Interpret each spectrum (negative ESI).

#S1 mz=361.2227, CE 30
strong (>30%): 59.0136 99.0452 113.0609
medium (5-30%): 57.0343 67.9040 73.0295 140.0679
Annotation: Ion formula C18H33O7-; adduct and structure open. (p = 0.99). It comes off at 74 s.
Annotated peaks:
57.0343 C3H5O-
59.0136 C2H3O2-
73.0295 C3H5O2-
99.0452 C5H7O2-
113.0609 C6H9O2-

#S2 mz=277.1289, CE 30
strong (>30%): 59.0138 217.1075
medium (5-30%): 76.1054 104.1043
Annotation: Ion formula C12H21O7-; adduct and structure open. (p = 0.98). It comes off at 75 s.
Annotated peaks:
59.0138 C2H3O2-
217.1075 C10H17O5- (C2H4O2 lost)

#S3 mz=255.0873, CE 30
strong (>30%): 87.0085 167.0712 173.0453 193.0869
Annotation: Ion formula C12H15O6-; adduct and structure open. (p = 0.97). It comes off at 68 s.
Annotated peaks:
87.0085 C3H3O3-
167.0712 C9H11O3- (C3H4O3 lost)
173.0453 C7H9O5- (C5H6O lost)
193.0869 C11H13O3- (CH2O3 lost)

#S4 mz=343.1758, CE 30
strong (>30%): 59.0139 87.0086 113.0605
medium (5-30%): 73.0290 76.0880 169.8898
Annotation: Ion formula C17H27O7-; adduct and structure open. (p = 0.98). It comes off at 63 s.
Annotated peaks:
59.0139 C2H3O2-
73.0290 C3H5O2-
87.0086 C3H3O3-
113.0605 C6H9O2-

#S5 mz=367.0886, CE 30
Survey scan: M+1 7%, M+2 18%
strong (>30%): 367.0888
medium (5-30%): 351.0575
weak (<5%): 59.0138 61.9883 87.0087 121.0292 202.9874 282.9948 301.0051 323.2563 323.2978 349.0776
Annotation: Not annotated. It comes off at 72 s.

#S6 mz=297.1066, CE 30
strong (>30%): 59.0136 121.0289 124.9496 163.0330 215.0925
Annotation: No annotation. It comes off at 71 s.

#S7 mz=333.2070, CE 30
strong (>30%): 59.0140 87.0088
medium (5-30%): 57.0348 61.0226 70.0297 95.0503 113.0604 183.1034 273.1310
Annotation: Ion formula C20H29O4-; adduct and structure open. (p = 0.99). It comes off at 65 s.
Annotated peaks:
57.0348 C3H5O-
59.0140 C2H3O2-
87.0088 C3H3O3-
95.0503 C6H7O-
113.0604 C6H9O2-
183.1034 C10H15O3-

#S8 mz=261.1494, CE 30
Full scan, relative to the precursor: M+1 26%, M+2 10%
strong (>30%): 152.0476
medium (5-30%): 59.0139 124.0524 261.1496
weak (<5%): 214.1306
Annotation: Ion formula C16H21O3-; adduct and structure open. (p = 0.93). It comes off at 66 s.
Annotated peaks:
59.0139 C2H3O2-
152.0476 C8H8O3-•
261.1496 C16H21O3- precursor

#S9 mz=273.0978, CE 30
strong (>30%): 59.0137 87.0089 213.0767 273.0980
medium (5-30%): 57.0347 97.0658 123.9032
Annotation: Ion formula C12H17O7-; adduct and structure open. (p = 0.99). It comes off at 70 s.
Annotated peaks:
57.0347 C3H5O-
59.0137 C2H3O2-
87.0089 C3H3O3-
97.0658 C6H9O-
213.0767 C10H13O5- (C2H4O2 lost)
273.0980 C12H17O7- precursor

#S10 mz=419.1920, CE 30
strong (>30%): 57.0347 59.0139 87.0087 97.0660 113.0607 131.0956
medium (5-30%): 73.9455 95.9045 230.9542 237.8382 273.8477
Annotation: Ion formula C19H31O10-; adduct and structure open. (p = 0.96). It comes off at 74 s.
Annotated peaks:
57.0347 C3H5O-
59.0139 C2H3O2-
87.0087 C3H3O3-
97.0660 C6H9O-
113.0607 C6H9O2-

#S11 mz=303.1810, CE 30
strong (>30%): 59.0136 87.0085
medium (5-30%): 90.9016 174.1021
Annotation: Ion formula C15H27O6-; adduct and structure open. (p = 0.94). It comes off at 83 s.
Annotated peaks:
59.0136 C2H3O2-
87.0085 C3H3O3-

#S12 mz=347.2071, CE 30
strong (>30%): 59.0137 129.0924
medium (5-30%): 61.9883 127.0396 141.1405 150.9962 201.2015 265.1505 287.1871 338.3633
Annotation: Ion formula C17H31O7-; adduct and structure open. (p = 0.99). It comes off at 68 s.
Annotated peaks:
59.0137 C2H3O2-
127.0396 C6H7O3-
129.0924 C7H13O2-
287.1871 C15H27O5- (C2H4O2 lost)

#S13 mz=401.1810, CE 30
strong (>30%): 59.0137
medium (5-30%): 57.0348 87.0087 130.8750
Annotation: Ion formula C19H29O9-; adduct and structure open. (p = 0.99). It comes off at 71 s.
Annotated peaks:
57.0348 C3H5O-
59.0137 C2H3O2-
87.0087 C3H3O3-

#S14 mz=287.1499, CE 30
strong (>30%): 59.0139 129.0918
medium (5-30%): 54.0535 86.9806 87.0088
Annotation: Ion formula C14H23O6-; adduct and structure open. (p = 0.98). It comes off at 68 s.
Annotated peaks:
59.0139 C2H3O2-
87.0088 C3H3O3-
129.0918 C7H13O2-

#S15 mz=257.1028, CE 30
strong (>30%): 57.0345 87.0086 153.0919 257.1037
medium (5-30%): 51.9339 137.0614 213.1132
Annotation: Ion formula C12H17O6-; adduct and structure open. (p = 0.99). It comes off at 70 s.
Annotated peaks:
57.0345 C3H5O-
87.0086 C3H3O3-
137.0614 C8H9O2-
153.0919 C9H13O2-
213.1132 C11H17O4- (CO2 lost)
257.1037 C12H17O6- precursor

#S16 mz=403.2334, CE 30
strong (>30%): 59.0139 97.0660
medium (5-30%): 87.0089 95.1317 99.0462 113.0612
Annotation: Ion formula C20H35O8-; adduct and structure open. (p = 0.98). It comes off at 80 s.
Annotated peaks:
59.0139 C2H3O2-
87.0089 C3H3O3-
97.0660 C6H9O-
113.0612 C6H9O2-

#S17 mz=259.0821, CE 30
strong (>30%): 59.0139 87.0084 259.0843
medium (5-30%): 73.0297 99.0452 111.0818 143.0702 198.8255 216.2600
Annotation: Ion formula C11H15O7-; adduct and structure open. (p = 0.99). It comes off at 65 s.
Annotated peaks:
59.0139 C2H3O2-
73.0297 C3H5O2-
87.0084 C3H3O3-
99.0452 C5H7O2-
111.0818 C7H11O-
259.0843 C11H15O7- precursor

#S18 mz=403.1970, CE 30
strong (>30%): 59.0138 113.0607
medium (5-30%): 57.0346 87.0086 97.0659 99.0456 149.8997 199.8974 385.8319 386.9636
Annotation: Ion formula C19H31O9-; adduct and structure open. (p = 1.00). It comes off at 71 s.
Annotated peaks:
57.0346 C3H5O-
59.0138 C2H3O2-
87.0086 C3H3O3-
97.0659 C6H9O-
99.0456 C5H7O2-
113.0607 C6H9O2-

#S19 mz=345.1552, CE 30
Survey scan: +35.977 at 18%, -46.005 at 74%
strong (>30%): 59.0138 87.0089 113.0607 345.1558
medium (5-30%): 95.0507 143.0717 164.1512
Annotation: Ion formula C16H25O8-; adduct and structure open. (p = 0.97). It comes off at 70 s.
Annotated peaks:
59.0138 C2H3O2-
87.0089 C3H3O3-
95.0507 C6H7O-
113.0607 C6H9O2-
143.0717 C7H11O3-
345.1558 C16H25O8- precursor

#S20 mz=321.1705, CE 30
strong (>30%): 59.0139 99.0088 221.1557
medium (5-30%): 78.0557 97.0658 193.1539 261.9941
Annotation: Ion formula C18H25O5-; adduct and structure open. (p = 0.92). It comes off at 74 s.
Annotated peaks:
59.0139 C2H3O2-
97.0658 C6H9O-
99.0088 C4H3O3-

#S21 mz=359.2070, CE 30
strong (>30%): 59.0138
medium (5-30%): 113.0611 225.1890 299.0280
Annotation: Ion formula C18H31O7-; adduct and structure open. (p = 0.94). It comes off at 86 s.
Annotated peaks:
59.0138 C2H3O2-
113.0611 C6H9O2-

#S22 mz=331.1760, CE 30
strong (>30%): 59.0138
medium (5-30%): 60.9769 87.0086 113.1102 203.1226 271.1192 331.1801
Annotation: Ion formula C16H27O7-; adduct and structure open. (p = 0.98). It comes off at 89 s.
Annotated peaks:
59.0138 C2H3O2-
87.0086 C3H3O3-
271.1192 C13H19O6- (C3H8O lost)

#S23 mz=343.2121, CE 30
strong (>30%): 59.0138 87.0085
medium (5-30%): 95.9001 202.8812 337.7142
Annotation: Ion formula C18H31O6-; adduct and structure open. (p = 0.95). It comes off at 82 s.
Annotated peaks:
59.0138 C2H3O2-
87.0085 C3H3O3-

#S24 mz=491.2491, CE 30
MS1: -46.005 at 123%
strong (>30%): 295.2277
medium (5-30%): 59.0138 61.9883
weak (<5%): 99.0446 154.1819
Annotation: Ion formula C23H39O11-; adduct and structure open. Another ion of the same compound would help confirm this. (p = 0.90). It comes off at 71 s.
Annotated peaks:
59.0138 C2H3O2-
99.0446 C5H7O2-
295.2277 C18H31O3-

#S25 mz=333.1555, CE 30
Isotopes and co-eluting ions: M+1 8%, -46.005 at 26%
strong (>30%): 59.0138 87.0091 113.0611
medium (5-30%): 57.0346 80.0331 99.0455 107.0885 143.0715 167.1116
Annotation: Ion formula C15H25O8-; adduct and structure open. (p = 0.98). It comes off at 69 s.
Annotated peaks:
57.0346 C3H5O-
59.0138 C2H3O2-
87.0091 C3H3O3-
99.0455 C5H7O2-
113.0611 C6H9O2-
143.0715 C7H11O3-

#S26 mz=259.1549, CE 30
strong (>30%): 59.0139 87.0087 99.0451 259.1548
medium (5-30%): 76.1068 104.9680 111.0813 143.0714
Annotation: Ion formula C13H23O5-; adduct and structure open. (p = 1.00). It comes off at 68 s.
Annotated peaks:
59.0139 C2H3O2-
87.0087 C3H3O3-
99.0451 C5H7O2-
111.0813 C7H11O-
143.0714 C7H11O3-
259.1548 C13H23O5- precursor

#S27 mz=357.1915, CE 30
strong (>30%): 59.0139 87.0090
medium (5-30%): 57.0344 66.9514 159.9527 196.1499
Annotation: Ion formula C18H29O7-; adduct and structure open. (p = 0.99). It comes off at 60 s.
Annotated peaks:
57.0344 C3H5O-
59.0139 C2H3O2-
87.0090 C3H3O3-

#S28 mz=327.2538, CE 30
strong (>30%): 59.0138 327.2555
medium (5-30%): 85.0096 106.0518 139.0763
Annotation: Ion formula C19H35O4-; adduct and structure open. (p = 0.92). It comes off at 76 s.
Annotated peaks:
59.0138 C2H3O2-
139.0763 C8H11O2-
327.2555 C19H35O4- precursor

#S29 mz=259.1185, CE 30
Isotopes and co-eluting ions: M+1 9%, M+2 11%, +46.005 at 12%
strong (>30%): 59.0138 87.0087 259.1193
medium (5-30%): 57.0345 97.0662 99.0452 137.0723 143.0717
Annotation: Ion formula C12H19O6-; adduct and structure open. (p = 1.00). It comes off at 72 s.
Annotated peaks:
57.0345 C3H5O-
59.0138 C2H3O2-
87.0087 C3H3O3-
97.0662 C6H9O-
99.0452 C5H7O2-
143.0717 C7H11O3-
259.1193 C12H19O6- precursor

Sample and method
Organism or sample type: Caenorhabditis elegans
MS platform: Thermo Orbitrap ID-X Tribrid
Run details: time: day 1 adult; method: negative mode lipidomics, C18; genotype: wild type; material: whole worms (day 1 adults); medium: NGM plates with OP50, 51 mM NaCl; sample source: C.Elegans tissue
Project: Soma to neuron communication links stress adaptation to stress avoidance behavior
